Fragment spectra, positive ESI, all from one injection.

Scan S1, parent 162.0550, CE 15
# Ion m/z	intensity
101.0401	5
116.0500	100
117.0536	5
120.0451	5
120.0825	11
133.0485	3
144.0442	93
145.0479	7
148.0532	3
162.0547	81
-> The ion is C9H8NO2+. May be an in-source fragment. Confidence 1.00. RT = 2.0 min.
Peak assignments: 101.0401: C8H5+ loss of CH3NO2; 116.0500: C8H6N+ loss of CH2O2; 120.0451: C7H6NO+ loss of C2H2O; 144.0442: C9H6NO+ loss of H2O; 162.0547: C9H8NO2+ (precursor)

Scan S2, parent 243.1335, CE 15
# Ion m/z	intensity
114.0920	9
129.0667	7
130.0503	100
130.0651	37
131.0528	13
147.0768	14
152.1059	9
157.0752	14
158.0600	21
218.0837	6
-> C11H19N2O4+; most likely C11H18N2O4 as [M+H]+. No structure assigned. Confidence 0.91. RT = 2.2 min.
Peak assignments: 114.0920: C6H12NO+ loss of C5H7NO3; 129.0667: C5H9N2O2+ loss of C6H10O2; 130.0503: C5H8NO3+ loss of C6H11NO; 130.0651: C9H8N+ loss of C2H11NO4; 147.0768: C5H11N2O3+ loss of C6H8O; 152.1059: C9H14NO+ loss of C2H5NO3; 157.0752: C10H9N2+ loss of CH10O4; 158.0600: C10H8NO+ loss of CH11NO3
Chance of each structure for C11H18N2O4 [M+H]+: C=CCCCC(=O)NC(CCC(N)=O)C(=O)O (in silico) 0.16; other 0.84

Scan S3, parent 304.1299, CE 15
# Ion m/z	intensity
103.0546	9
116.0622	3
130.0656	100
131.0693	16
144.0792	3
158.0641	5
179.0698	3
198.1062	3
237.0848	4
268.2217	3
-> C15H18N3O4+; most likely C15H17N3O4 as [M+H]+. No structure assigned. Confidence 0.93. RT = 2.5 min.
Peak assignments: 103.0546: C8H7+; 130.0656: C9H8N+ loss of C6H10N2O4
Chance of each structure for C15H17N3O4 [M+H]+: indol-3-ylacetylglutamine, NC(=O)CCC(NC(=O)Cc1c[nH]c2ccccc12)C(=O)O 0.20; NC(=O)C(CCC(=O)O)NC(=O)Cc1c[nH]c2ccccc12 (in silico) 0.03; other 0.77

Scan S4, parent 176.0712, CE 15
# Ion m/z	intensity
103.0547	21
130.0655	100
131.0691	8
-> C10H10NO2+; most likely C10H9NO2 as [M+H]+. No structure assigned. Confidence 1.00. RT = 2.7 min.
Peak assignments: 103.0547: C8H7+ loss of C2H3NO2; 130.0655: C9H8N+ loss of CH2O2
Chance of each structure for C10H9NO2 [M+H]+: Indole-3-acetic acid, O=C(O)Cc1c[nH]c2ccccc12 0.35; other 0.65

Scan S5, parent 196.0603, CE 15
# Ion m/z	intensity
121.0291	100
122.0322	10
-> The ion is C9H10NO4+. Confidence 1.00. RT = 2.8 min.
Peak assignments: 121.0291: C7H5O2+ loss of C2H5NO2

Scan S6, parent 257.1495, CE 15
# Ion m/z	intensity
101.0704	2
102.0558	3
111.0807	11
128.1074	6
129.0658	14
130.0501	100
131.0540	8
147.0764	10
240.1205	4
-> C12H21N2O4+; most likely C12H20N2O4 as [M+H]+. No structure assigned. Confidence 0.94. RT = 2.9 min.
Peak assignments: 111.0807: C7H11O+ loss of C5H10N2O3; 128.1074: C7H14NO+ loss of C5H7NO3; 129.0658: C5H9N2O2+ loss of C7H12O2; 130.0501: C5H8NO3+ loss of C7H13NO; 147.0764: C5H11N2O3+ loss of C7H10O
Chance of each structure for C12H20N2O4 [M+H]+: C=CCCCCC(=O)NC(CCC(N)=O)C(=O)O (in silico) 0.08; N(2)-[(2E)-3-methylhex-2-enoyl]-glutamine, CCCC(C)=CC(=O)NC(CCC(N)=O)C(=O)O 0.03; other 0.89

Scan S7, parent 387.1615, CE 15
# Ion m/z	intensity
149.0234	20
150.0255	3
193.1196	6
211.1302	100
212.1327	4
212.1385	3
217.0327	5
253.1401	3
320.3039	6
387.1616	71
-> C16H28NaO9+; most likely C16H28O9 as [M+Na]+. No structure assigned. Confidence 0.92. RT = 3.2 min.
Peak assignments: 149.0234: C8H5O3+; 193.1196: C10H18NaO2+ loss of C6H10O7; 211.1302: C10H20NaO3+ loss of C6H8O6; 387.1616: C16H28NaO9+ (precursor)

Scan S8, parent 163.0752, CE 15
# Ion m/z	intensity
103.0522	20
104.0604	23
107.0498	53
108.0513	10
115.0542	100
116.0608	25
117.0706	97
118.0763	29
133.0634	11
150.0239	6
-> The ion is C10H11O2+. May be an in-source fragment. Confidence 1.00. RT = 3.9 min.
Peak assignments: 107.0498: C7H7O+ loss of C3H4O; 115.0542: C9H7+ loss of CH4O2; 117.0706: C9H9+ loss of CH2O2

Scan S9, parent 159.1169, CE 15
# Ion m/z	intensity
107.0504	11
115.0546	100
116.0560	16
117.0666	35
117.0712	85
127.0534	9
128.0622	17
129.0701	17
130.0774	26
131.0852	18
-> The ion is C12H15+. May be an in-source fragment. Confidence 1.00. RT = 4.0 min.
Peak assignments: 115.0546: C9H7+ loss of C3H8; 117.0712: C9H9+ loss of C3H6; 129.0701: C10H9+ loss of C2H6; 131.0852: C10H11+ loss of C2H4

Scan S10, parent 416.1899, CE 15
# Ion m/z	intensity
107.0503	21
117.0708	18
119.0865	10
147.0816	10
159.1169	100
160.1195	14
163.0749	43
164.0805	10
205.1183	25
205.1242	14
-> C19H30NO9+; most likely C19H26O9 as [M+NH4]+. No structure assigned. Confidence 0.93. RT = 4.0 min.
Peak assignments: 107.0503: C7H7O+; 117.0708: C9H9+; 119.0865: C9H11+; 147.0816: C10H11O+; 159.1169: C12H15+; 163.0749: C10H11O2+; 205.1242: C13H17O2+

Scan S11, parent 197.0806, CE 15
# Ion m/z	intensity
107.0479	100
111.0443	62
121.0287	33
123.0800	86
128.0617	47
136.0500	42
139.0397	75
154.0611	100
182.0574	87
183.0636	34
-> The ion is C10H13O4+. Confidence 0.92. RT = 4.1 min.
Peak assignments: 107.0479: C7H7O+ loss of C3H6O3; 111.0443: C6H7O2+ loss of C4H6O2; 121.0287: C7H5O2+ loss of C3H8O2; 123.0800: C8H11O+ loss of C2H2O3; 139.0397: C7H7O3+ loss of C3H6O
Chance of each structure for C10H12O4 [M+H]+: p-Benzoquinone, 2,5-dimethoxy-3,6-dimethyl-, COC1=C(C)C(=O)C(OC)=C(C)C1=O 0.08; 2,6-dimethoxy-3,5-dimethylcyclohexa-2,5-diene-1,4-dione, COC1=C(C)C(=O)C(C)=C(OC)C1=O 0.06; 4,5-dimethoxy-3,6-dimethylcyclohexa-3,5-diene-1,2-dione, COC1=C(C)C(=O)C(=O)C(C)=C1OC 0.06; Aurantiogliocladin, COC1=C(OC)C(=O)C(C)=C(C)C1=O 0.05; other 0.75

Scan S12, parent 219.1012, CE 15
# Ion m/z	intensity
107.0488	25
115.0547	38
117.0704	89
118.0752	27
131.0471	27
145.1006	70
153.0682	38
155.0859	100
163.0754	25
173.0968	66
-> The ion is C13H15O3+. Confidence 1.00. RT = 4.4 min.
Peak assignments: 107.0488: C7H7O+ loss of C6H8O2; 115.0547: C9H7+ loss of C4H8O3; 117.0704: C9H9+ loss of C4H6O3; 145.1006: C11H13+ loss of C2H2O3; 155.0859: C12H11+ loss of CH2O2 + H2O; 163.0754: C10H11O2+ loss of C3H4O; 173.0968: C12H13O+ loss of CH2O2

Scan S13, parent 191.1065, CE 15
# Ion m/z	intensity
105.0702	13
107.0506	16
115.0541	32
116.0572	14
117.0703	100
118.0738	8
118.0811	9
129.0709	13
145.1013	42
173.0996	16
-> The ion is C12H15O2+. Confidence 1.00. RT = 4.4 min.
Peak assignments: 105.0702: C8H9+ loss of C4H6O2; 107.0506: C7H7O+ loss of C5H8O; 115.0541: C9H7+ loss of C3H8O2; 117.0703: C9H9+ loss of C3H6O2; 129.0709: C10H9+ loss of C2H6O2; 145.1013: C11H13+ loss of CH2O2

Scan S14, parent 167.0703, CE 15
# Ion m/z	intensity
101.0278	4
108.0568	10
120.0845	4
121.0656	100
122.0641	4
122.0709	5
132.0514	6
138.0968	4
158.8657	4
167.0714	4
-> C9H11O3+; most likely C9H10O3 as [M+H]+. No structure assigned. Confidence 0.96. RT = 4.8 min.
Peak assignments: 121.0656: C8H9O+ loss of CH2O2; 167.0714: C9H11O3+ (precursor)
Chance of each structure for C9H10O3 [M+H]+: 3-Methoxyphenylacetic acid, COc1cccc(CC(=O)O)c1 0.21; other 0.79

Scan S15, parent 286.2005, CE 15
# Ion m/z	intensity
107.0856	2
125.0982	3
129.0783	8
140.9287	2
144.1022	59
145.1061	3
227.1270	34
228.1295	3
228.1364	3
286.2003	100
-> The ion is C15H28NO4+. Likely class: Fatty Acyls. Confidence 0.99. RT = 4.9 min.
Peak assignments: 144.1022: C7H14NO2+ loss of C8H14O2; 227.1270: C12H19O4+ loss of C3H9N; 286.2003: C15H28NO4+ (precursor)

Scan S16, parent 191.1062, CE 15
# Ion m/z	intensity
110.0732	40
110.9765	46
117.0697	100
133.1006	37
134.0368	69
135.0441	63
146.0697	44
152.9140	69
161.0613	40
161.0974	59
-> The ion is C12H15O2+. Confidence 0.95. RT = 5.1 min.
Peak assignments: 117.0697: C9H9+ loss of C3H6O2; 133.1006: C10H13+ loss of C2H2O2; 135.0441: C8H7O2+ loss of C4H8; 161.0974: C11H13O+ loss of CH2O
Chance of each structure for C12H14O2 [M+H]+: Ligustilide, CCCC=C1OC(=O)C2=C1CCC=C2 0.38; other 0.62

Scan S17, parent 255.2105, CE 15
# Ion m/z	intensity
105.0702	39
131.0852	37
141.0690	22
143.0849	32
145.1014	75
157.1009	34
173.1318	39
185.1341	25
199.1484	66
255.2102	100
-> The ion is C19H27+. Confidence 0.97. RT = 7.0 min.
Peak assignments: 105.0702: C8H9+ loss of C11H18; 131.0852: C10H11+ loss of C9H16; 141.0690: C11H9+ loss of C8H18; 143.0849: C11H11+ loss of C8H16; 145.1014: C11H13+ loss of C8H14; 157.1009: C12H13+ loss of C7H14; 173.1318: C13H17+ loss of C6H10; 185.1341: C14H17+ loss of C5H10; 199.1484: C15H19+ loss of C4H8; 255.2102: C19H27+ (precursor)

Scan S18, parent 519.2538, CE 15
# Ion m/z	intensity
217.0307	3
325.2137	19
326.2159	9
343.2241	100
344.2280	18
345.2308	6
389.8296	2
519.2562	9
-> C26H40NaO9+; most likely C26H40O9 as [M+Na]+. No structure assigned. Confidence 0.98. RT = 7.4 min.
Peak assignments: 343.2241: C20H32NaO3+ loss of C6H8O6; 519.2562: C26H40NaO9+ (precursor)

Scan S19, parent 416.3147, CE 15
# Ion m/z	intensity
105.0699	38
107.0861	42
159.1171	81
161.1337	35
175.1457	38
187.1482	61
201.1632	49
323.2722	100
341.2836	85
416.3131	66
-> The ion is C26H42NO3+. Confidence 0.93. RT = 7.5 min.
Peak assignments: 105.0699: C8H9+; 107.0861: C8H11+; 159.1171: C12H15+; 161.1337: C12H17+; 187.1482: C14H19+; 201.1632: C15H21+; 323.2722: C24H35+ loss of C2H7NO3; 341.2836: C24H37O+ loss of C2H5NO2; 416.3131: C26H42NO3+ (precursor)

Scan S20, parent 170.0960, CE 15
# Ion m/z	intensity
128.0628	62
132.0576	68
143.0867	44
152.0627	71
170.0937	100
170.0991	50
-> The ion is C12H12N+. Confidence 0.95. RT = 8.7 min.
Peak assignments: 143.0867: C11H11+ loss of HCN

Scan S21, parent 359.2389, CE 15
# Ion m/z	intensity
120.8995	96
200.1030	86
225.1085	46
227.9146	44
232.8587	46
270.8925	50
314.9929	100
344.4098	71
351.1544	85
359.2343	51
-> Not annotated. RT = 11.9 min

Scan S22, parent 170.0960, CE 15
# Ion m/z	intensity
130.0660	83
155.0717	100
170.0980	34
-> The ion is C12H12N+. Confidence 0.98. RT = 12.4 min.
Peak assignments: 130.0660: C9H8N+ loss of C3H4; 170.0980: C12H12N+ (precursor)

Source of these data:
Instrument: Waters SYNAPT G2-S
